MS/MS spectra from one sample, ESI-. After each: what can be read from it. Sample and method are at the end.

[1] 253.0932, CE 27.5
59.0139 100 C2H3O2-, 69.9955 5, 69.9992 5, 71.0139 15 C3H3O2-, 73.0294 4 C3H5O2-, 78.9591 3, 83.0138 3, 85.0298 3, 89.0245 10 C3H5O3-, 101.0247 12 C4H5O3-, 113.0244 6 C5H5O3-, 121.0410 52, 136.9860 3, 154.9755 4, 161.0453 6 C6H9O5- loss of C3H8O3, 161.1906 2, 162.9649 7, 170.9786 4, 192.9752 4, 253.0926 7 C9H17O8- precursor
What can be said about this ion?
The ion is C9H17O8-. Confidence 0.92.

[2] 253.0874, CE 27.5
181.1023 2, 209.0610 20 C14H9O2- loss of C2H4O, 210.0691 8, 223.0771 6 C15H11O2- loss of CH2O, 225.0924 92 C15H13O2- loss of CO, 226.0963 5, 238.0632 2, 251.0715 3, 253.0874 100 C16H13O3- precursor
Identity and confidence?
The ion is C16H13O3-. Confidence 0.99.

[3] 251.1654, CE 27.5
137.0973 100 C9H13O-, 138.1001 3, 141.9060 3, 150.1240 2, 205.1596 11 C14H21O- loss of CH2O2, 207.1753 41 C14H23O- loss of CO2, 251.1660 25 C15H23O3- precursor
What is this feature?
The ion is C15H23O3-. Class: Prenol lipids. Confidence 1.00.
